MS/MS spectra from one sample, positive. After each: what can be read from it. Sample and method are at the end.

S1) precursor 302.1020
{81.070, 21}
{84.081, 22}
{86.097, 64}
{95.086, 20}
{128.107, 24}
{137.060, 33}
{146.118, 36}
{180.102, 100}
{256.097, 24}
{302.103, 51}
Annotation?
Level 4: C16H15NO5 | [M+H]+. Observed at 3.5 min.
Assigned peaks: 81.070 C6H9+; 84.081 C5H10N+; 95.086 C7H11+; 137.060 C8H9O2+; 256.097 C15H14NO3+ loss of CH2O2; 302.103 C16H16NO5+ (precursor)

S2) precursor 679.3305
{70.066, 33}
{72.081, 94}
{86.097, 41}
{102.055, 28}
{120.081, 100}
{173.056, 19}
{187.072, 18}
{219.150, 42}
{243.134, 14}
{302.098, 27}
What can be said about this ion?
Likely formula C31H46N6O11 ([M+H]+, ion C31H47N6O11+). (p = 0.91). Observed at 2.5 min.
Assigned peaks: 70.066 C4H8N+; 72.081 C4H10N+; 86.097 C5H12N+; 102.055 C4H8NO2+; 173.056 C6H9N2O4+; 187.072 C7H11N2O4+; 219.150 C13H19N2O+; 243.134 C11H19N2O4+

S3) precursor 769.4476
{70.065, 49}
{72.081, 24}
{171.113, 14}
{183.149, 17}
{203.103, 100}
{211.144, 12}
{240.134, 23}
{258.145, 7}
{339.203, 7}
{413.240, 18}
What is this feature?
Likely formula C35H60N8O11 ([M+H]+, ion C35H61N8O11+). (p = 0.92). Observed at 2.4 min.
Assigned peaks: 70.065 C4H8N+; 72.081 C4H10N+; 171.113 C8H15N2O2+; 183.149 C10H19N2O+; 203.103 C8H15N2O4+; 211.144 C11H19N2O2+; 240.134 C11H18N3O3+

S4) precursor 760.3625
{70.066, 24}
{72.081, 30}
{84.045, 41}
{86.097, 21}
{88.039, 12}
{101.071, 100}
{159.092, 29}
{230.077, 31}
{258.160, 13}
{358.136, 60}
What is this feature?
Likely formula C34H49N9O11 ([M+H]+, ion C34H50N9O11+). Class: Polypeptides. (p = 0.95). Observed at 2.6 min.
Candidates for C34H49N9O11 [M+H]+, with the chance of each: CC(C)C(NC(=O)C(NC(=O)C(Cc1c[nH]c2ccccc12)NC(=O)C(CCC(N)=O)NC(=O)C(CC(=O)O)NC(=O)C(N)CC(N)=O)C(C)C)C(=O)O (in silico) 20%; other 80%
Assigned peaks: 70.066 C4H8N+; 72.081 C4H10N+; 84.045 C4H6NO+; 86.097 C5H12N+; 88.039 C3H6NO2+; 101.071 C4H9N2O+; 159.092 C10H11N2+; 258.160 C15H20N3O+

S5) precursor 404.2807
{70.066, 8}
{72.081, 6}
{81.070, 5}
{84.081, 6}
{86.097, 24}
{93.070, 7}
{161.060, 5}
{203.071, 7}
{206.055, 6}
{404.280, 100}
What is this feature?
Level 4: C24H37NO4 | [M+H]+. Observed at 3.2 min.
Assigned peaks: 70.066 C4H8N+; 72.081 C4H10N+; 81.070 C6H9+; 84.081 C5H10N+; 86.097 C5H12N+; 93.070 C7H9+; 161.060 C10H9O2+; 203.071 C12H11O3+; 404.280 C24H38NO4+ (precursor)

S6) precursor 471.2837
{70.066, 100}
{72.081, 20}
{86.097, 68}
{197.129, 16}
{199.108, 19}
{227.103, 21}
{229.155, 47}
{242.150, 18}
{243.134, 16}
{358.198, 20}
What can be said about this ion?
Likely formula C22H38N4O7 ([M+H]+, ion C22H39N4O7+). (p = 0.99). Observed at 2.5 min.
Assigned peaks: 70.066 C4H8N+; 72.081 C4H10N+; 86.097 C5H12N+; 197.129 C10H17N2O2+; 199.108 C9H15N2O3+; 227.103 C10H15N2O4+; 229.155 C11H21N2O3+; 242.150 C11H20N3O3+; 243.134 C11H19N2O4+; 358.198 C16H28N3O6+

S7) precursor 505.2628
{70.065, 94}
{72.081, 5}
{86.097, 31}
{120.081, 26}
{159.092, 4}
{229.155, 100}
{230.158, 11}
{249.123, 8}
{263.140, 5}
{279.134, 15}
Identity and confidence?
Likely formula C25H36N4O7 ([M+H]+, ion C25H37N4O7+). (p = 0.94). Observed at 2.5 min.
Assigned peaks: 70.065 C4H8N+; 72.081 C4H10N+; 86.097 C5H12N+; 159.092 C10H11N2+; 229.155 C11H21N2O3+; 249.123 C13H17N2O3+; 263.140 C14H19N2O3+; 279.134 C14H19N2O4+

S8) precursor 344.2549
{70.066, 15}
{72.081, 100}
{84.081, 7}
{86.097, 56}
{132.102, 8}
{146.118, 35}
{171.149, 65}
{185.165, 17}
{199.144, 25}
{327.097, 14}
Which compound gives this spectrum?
Likely formula C17H33N3O4 ([M+H]+, ion C17H34N3O4+). (p = 0.98). Observed at 2.7 min.
Candidates for C17H33N3O4 [M+H]+, with the chance of each: CCC(C)C(NC(=O)C(NC(=O)C(N)C(C)C)C(C)C)C(=O)OC (in silico) 10%; other 90%
Assigned peaks: 70.066 C4H8N+; 72.081 C4H10N+; 84.081 C5H10N+; 86.097 C5H12N+; 132.102 C6H14NO2+; 146.118 C7H16NO2+; 171.149 C9H19N2O+; 185.165 C10H21N2O+; 199.144 C10H19N2O2+

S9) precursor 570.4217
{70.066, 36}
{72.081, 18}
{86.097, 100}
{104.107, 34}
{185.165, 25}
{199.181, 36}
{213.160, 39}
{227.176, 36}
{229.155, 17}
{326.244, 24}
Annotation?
Likely formula C29H55N5O6 ([M+H]+, ion C29H56N5O6+). (p = 0.96). Observed at 3.3 min.
Assigned peaks: 70.066 C4H8N+; 72.081 C4H10N+; 86.097 C5H12N+; 104.107 C5H14NO+; 185.165 C10H21N2O+; 199.181 C11H23N2O+; 213.160 C11H21N2O2+; 227.176 C12H23N2O2+; 229.155 C11H21N2O3+; 326.244 C17H32N3O3+

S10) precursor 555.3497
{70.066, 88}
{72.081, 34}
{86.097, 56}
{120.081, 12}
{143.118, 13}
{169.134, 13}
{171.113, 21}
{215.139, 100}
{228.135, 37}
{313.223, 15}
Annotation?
Likely formula C26H46N6O7 ([M+H]+, ion C26H47N6O7+). (p = 0.96). Observed at 2.6 min.
Assigned peaks: 70.066 C4H8N+; 72.081 C4H10N+; 86.097 C5H12N+; 143.118 C7H15N2O+; 169.134 C9H17N2O+; 171.113 C8H15N2O2+; 215.139 C10H19N2O3+; 228.135 C10H18N3O3+; 313.223 C15H29N4O3+

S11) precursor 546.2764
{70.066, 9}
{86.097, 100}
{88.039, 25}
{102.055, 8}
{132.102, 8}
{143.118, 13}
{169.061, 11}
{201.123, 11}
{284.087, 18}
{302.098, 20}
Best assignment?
Likely formula C23H39N5O10 ([M+H]+, ion C23H40N5O10+). (p = 0.99). Observed at 2.3 min.
Assigned peaks: 70.066 C4H8N+; 86.097 C5H12N+; 88.039 C3H6NO2+; 102.055 C4H8NO2+; 132.102 C6H14NO2+; 143.118 C7H15N2O+; 169.061 C7H9N2O3+; 201.123 C9H17N2O3+; 284.087 C11H14N3O6+; 302.098 C11H16N3O7+

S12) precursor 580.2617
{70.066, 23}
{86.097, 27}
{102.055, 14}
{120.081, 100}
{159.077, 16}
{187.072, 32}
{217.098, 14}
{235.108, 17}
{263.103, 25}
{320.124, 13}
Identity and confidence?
Likely formula C26H37N5O10 ([M+H]+, ion C26H38N5O10+). Class: Polypeptides. (p = 0.97). Observed at 2.3 min.
Assigned peaks: 70.066 C4H8N+; 86.097 C5H12N+; 102.055 C4H8NO2+; 159.077 C6H11N2O3+; 187.072 C7H11N2O4+; 217.098 C12H13N2O2+; 235.108 C12H15N2O3+; 263.103 C13H15N2O4+; 320.124 C15H18N3O5+

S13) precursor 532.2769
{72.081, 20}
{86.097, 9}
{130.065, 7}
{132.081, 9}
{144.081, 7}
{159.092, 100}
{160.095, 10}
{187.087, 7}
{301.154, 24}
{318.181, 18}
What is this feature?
Likely formula C26H37N5O7 ([M+H]+, ion C26H38N5O7+). (p = 0.92). Observed at 2.8 min.
Candidates for C26H37N5O7 [M+H]+, with the chance of each: CCC(C)C(NC(=O)C(Cc1c[nH]c2ccccc12)NC(=O)C(CC(=O)O)NC(=O)C(N)C(C)C)C(=O)O (in silico) 8%; CC(C)CC(NC(=O)C(Cc1c[nH]c2ccccc12)NC(=O)C(CC(=O)O)NC(=O)C(N)C(C)C)C(=O)O (in silico) 4%; other 88%
Assigned peaks: 72.081 C4H10N+; 86.097 C5H12N+; 130.065 C9H8N+; 132.081 C9H10N+; 144.081 C10H10N+; 159.092 C10H11N2+; 187.087 C11H11N2O+; 301.154 C17H21N2O3+; 318.181 C17H24N3O3+

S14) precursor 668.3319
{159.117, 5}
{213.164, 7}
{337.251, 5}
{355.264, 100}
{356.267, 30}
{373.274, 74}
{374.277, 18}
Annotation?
Likely formula C30H50O13S ([M+NH4]+, ion C30H54NO13S+). (p = 0.96). Observed at 3.5 min.
Assigned peaks: 159.117 C12H15+; 213.164 C16H21+; 337.251 C24H33O+; 355.264 C24H35O2+; 373.274 C24H37O3+

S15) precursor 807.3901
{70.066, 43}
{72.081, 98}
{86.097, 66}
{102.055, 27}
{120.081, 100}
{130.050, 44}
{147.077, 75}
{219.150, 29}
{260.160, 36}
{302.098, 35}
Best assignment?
Likely formula C36H54N8O13 ([M+H]+, ion C36H55N8O13+). (p = 0.94). Observed at 2.3 min.
Assigned peaks: 70.066 C4H8N+; 72.081 C4H10N+; 86.097 C5H12N+; 102.055 C4H8NO2+; 130.050 C5H8NO3+; 147.077 C5H11N2O3+; 219.150 C13H19N2O+; 260.160 C11H22N3O4+

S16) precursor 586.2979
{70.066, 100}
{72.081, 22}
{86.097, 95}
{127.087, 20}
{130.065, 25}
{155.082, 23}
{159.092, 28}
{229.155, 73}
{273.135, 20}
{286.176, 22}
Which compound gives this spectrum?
Likely formula C28H39N7O7 ([M+H]+, ion C28H40N7O7+). (p = 0.99). Observed at 2.8 min.
Assigned peaks: 70.066 C4H8N+; 72.081 C4H10N+; 86.097 C5H12N+; 127.087 C6H11N2O+; 130.065 C9H8N+; 155.082 C7H11N2O2+; 159.092 C10H11N2+; 229.155 C11H21N2O3+

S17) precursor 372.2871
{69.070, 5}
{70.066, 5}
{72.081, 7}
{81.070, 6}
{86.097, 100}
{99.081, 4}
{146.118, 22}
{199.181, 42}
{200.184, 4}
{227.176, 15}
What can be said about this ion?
Likely formula C19H37N3O4 ([M+H]+, ion C19H38N3O4+). (p = 0.99). Observed at 3.2 min.
Assigned peaks: 69.070 C5H9+; 70.066 C4H8N+; 72.081 C4H10N+; 81.070 C6H9+; 86.097 C5H12N+; 99.081 C6H11O+; 146.118 C7H16NO2+; 199.181 C11H23N2O+; 227.176 C12H23N2O2+

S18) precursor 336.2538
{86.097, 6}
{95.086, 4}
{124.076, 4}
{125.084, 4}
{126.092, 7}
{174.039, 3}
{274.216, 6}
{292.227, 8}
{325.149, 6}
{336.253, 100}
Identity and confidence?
Composition C20H34NO3+; not identified further. (p = 0.96). Observed at 3.3 min.
Assigned peaks: 86.097 C5H12N+; 95.086 C7H11+; 124.076 C7H10NO+; 126.092 C7H12NO+; 274.216 C18H28NO+ loss of C2H6O2; 292.227 C18H30NO2+ loss of C2H4O; 336.253 C20H34NO3+ (precursor)

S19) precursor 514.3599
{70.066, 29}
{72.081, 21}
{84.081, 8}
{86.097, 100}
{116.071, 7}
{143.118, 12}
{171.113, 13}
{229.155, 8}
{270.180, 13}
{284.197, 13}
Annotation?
Likely formula C25H47N5O6 ([M+H]+, ion C25H48N5O6+). (p = 0.96). Observed at 3.0 min.
Assigned peaks: 70.066 C4H8N+; 72.081 C4H10N+; 84.081 C5H10N+; 86.097 C5H12N+; 116.071 C5H10NO2+; 143.118 C7H15N2O+; 171.113 C8H15N2O2+; 229.155 C11H21N2O3+; 270.180 C13H24N3O3+; 284.197 C14H26N3O3+

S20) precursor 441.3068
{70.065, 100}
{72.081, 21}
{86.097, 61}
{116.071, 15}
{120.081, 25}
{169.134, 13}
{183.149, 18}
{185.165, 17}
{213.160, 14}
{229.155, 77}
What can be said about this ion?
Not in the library, but it fragments like diprotin A (CCC(C)C(N)C(=O)N1CCCC1C(=O)NC(C(=O)O)C(C)CC) offset by +99.0684 = +C5H9NO. That gives C22H40N4O5 ([M+H]+). The scaffold is a hypothesis. Observed at 2.6 min.
Assigned peaks: 70.065 C4H8N+; 72.081 C4H10N+; 86.097 C5H12N+; 116.071 C5H10NO2+; 169.134 C9H17N2O+; 183.149 C10H19N2O+; 185.165 C10H21N2O+; 229.155 C11H21N2O3+

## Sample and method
Species: Mus musculus
Instrument: Q Exactive
Method: C18 UHPLC, Q Exactive, positive mode
Strain: C57BL/6N
Material: feces
Title: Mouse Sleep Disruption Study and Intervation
Keywords: Sleep Disruption
